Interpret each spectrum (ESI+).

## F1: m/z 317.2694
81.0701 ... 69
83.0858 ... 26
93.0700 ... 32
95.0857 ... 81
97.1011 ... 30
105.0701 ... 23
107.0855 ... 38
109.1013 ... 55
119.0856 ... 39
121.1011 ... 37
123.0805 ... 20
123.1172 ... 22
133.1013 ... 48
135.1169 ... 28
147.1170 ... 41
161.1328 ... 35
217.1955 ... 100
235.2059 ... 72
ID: C18H37O4+; most likely C18H36O4 as [M+H]+. No structure assigned. Likely class: Fatty Acyls. It comes off at 5.8 min.
Peak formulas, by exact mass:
- 81.0701 C6H9+
- 83.0858 C6H11+
- 93.0700 C7H9+
- 95.0857 C7H11+
- 97.1011 C7H13+
- 105.0701 C8H9+
- 107.0855 C8H11+
- 109.1013 C8H13+
- 119.0856 C9H11+ (loss of C9H26O4)
- 123.1172 C9H15+ (loss of C9H22O4)
- 135.1169 C10H15+ (loss of C8H22O4)
- 161.1328 C12H17+ (loss of C6H20O4)
- 217.1955 C16H25+ (loss of C2H12O4)
- 235.2059 C16H27O+ (loss of C2H10O3)

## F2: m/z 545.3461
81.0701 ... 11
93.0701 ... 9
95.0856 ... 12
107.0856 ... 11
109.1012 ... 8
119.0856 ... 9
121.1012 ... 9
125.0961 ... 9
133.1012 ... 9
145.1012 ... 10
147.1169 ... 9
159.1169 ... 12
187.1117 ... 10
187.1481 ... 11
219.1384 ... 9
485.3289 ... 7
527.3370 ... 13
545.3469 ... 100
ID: C30H50NaO7+; most likely C30H50O7 as [M+Na]+. No structure assigned. It comes off at 5.8 min.
Peak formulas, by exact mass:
- 81.0701 C6H9+
- 93.0701 C7H9+
- 95.0856 C7H11+
- 107.0856 C8H11+
- 109.1012 C8H13+
- 119.0856 C9H11+
- 159.1169 C12H15+
- 187.1117 C13H15O+
- 187.1481 C14H19+
- 219.1384 C14H19O2+
- 485.3289 C30H45O5+ (loss of H5NaO2)
- 527.3370 C30H48NaO6+ (loss of H2O)
- 545.3469 C30H50NaO7+ precursor

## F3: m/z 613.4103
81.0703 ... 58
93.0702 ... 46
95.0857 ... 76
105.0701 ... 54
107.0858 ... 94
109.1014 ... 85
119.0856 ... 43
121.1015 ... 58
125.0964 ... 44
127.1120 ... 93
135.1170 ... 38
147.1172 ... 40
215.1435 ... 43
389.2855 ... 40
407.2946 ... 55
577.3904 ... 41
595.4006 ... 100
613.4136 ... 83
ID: Composition C37H57O7+; not identified further. It comes off at 6.3 min.
Peak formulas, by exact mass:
- 81.0703 C6H9+
- 93.0702 C7H9+
- 95.0857 C7H11+
- 105.0701 C8H9+
- 107.0858 C8H11+
- 109.1014 C8H13+
- 119.0856 C9H11+
- 127.1120 C8H15O+
- 135.1170 C10H15+
- 215.1435 C15H19O+
- 389.2855 C28H37O+
- 407.2946 C28H39O2+
- 577.3904 C37H53O5+ (loss of 2 H2O)
- 595.4006 C37H55O6+ (loss of H2O)
- 613.4136 C37H57O7+ precursor

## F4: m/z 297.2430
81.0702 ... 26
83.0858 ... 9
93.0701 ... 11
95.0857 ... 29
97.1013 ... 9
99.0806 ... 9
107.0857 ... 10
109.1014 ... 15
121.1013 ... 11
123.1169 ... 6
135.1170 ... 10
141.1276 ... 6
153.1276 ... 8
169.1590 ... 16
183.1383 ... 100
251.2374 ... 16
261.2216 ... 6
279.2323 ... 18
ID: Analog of FA 18:3; mass difference +18.0106, +H2O. That gives C18H33O3+. The formula is firmer than the structure. It comes off at 6.4 min.
Peak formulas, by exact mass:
- 81.0702 C6H9+
- 83.0858 C6H11+
- 93.0701 C7H9+
- 95.0857 C7H11+
- 97.1013 C7H13+
- 99.0806 C6H11O+ (loss of C12H22O2)
- 107.0857 C8H11+ (loss of C10H22O3)
- 109.1014 C8H13+ (loss of C10H20O3)
- 123.1169 C9H15+ (loss of C9H18O3)
- 135.1170 C10H15+ (loss of C8H18O3)
- 141.1276 C9H17O+ (loss of C9H16O2)
- 153.1276 C10H17O+ (loss of C8H16O2)
- 169.1590 C11H21O+ (loss of C7H12O2)
- 183.1383 C11H19O2+ (loss of C7H14O)
- 251.2374 C17H31O+ (loss of CH2O2)
- 261.2216 C18H29O+ (loss of 2 H2O)
- 279.2323 C18H31O2+ (loss of H2O)

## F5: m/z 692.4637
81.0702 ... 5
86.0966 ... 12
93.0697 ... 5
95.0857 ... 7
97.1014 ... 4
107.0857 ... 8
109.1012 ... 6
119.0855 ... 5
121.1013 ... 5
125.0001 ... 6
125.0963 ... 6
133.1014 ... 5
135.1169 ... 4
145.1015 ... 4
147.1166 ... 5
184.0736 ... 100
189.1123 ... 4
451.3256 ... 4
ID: The ion is best explained as C39H67NO7P+. It comes off at 6.4 min.
Peak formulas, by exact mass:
- 81.0702 C6H9+
- 86.0966 C5H12N+
- 93.0697 C7H9+
- 95.0857 C7H11+
- 97.1014 C7H13+
- 107.0857 C8H11+
- 109.1012 C8H13+
- 119.0855 C9H11+
- 125.0001 C2H6O4P+
- 135.1169 C10H15+
- 184.0736 C5H15NO4P+
- 189.1123 C9H17O4+

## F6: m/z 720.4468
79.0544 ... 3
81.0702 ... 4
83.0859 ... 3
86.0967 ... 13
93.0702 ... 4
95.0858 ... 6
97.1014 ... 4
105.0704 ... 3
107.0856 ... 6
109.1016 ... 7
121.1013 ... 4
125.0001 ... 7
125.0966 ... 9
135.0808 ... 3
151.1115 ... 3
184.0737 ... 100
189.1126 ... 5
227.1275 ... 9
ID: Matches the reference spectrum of PC 28:3;O3: C36H66NO11P, ion [M+H]+. Class: phosphatidylcholine. It comes off at 6.4 min.
Peak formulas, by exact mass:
- 79.0544 C6H7+
- 81.0702 C6H9+
- 83.0859 C6H11+
- 86.0967 C5H12N+
- 93.0702 C7H9+
- 95.0858 C7H11+
- 97.1014 C7H13+
- 105.0704 C8H9+
- 107.0856 C8H11+
- 109.1016 C8H13+
- 125.0001 C2H6O4P+
- 151.1115 C10H15O+
- 184.0737 C5H15NO4P+
- 189.1126 C9H17O4+
- 227.1275 C12H19O4+

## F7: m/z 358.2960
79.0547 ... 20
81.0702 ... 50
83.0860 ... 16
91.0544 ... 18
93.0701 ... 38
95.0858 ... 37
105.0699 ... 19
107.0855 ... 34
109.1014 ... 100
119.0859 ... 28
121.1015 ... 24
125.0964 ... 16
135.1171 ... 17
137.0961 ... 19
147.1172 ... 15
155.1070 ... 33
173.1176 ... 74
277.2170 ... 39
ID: Tentative composition C20H40NO4+. It comes off at 6.5 min.
Peak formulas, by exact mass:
- 79.0547 C6H7+
- 81.0702 C6H9+
- 83.0860 C6H11+
- 91.0544 C7H7+
- 93.0701 C7H9+
- 95.0858 C7H11+
- 105.0699 C8H9+
- 107.0855 C8H11+
- 109.1014 C8H13+
- 119.0859 C9H11+
- 135.1171 C10H15+
- 137.0961 C9H13O+
- 155.1070 C9H15O2+
- 173.1176 C9H17O3+ (loss of C11H23NO)
- 277.2170 C18H29O2+ (loss of C2H11NO2)

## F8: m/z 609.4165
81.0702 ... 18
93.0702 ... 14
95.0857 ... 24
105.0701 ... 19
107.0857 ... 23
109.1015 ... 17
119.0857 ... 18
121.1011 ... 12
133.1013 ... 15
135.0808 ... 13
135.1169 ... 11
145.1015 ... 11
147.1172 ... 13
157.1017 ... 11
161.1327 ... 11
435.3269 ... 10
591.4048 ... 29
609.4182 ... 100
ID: Tentative composition C38H57O6+. It comes off at 6.5 min.
Peak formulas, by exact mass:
- 81.0702 C6H9+
- 93.0702 C7H9+
- 95.0857 C7H11+
- 105.0701 C8H9+
- 107.0857 C8H11+
- 109.1015 C8H13+
- 119.0857 C9H11+
- 135.1169 C10H15+
- 157.1017 C12H13+
- 161.1327 C12H17+
- 435.3269 C30H43O2+ (loss of C8H14O4)
- 591.4048 C38H55O5+ (loss of H2O)
- 609.4182 C38H57O6+ precursor

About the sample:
MS platform: Q Exactive
Sample metadata: run type: blank
Dataset: Homechem LCMS data
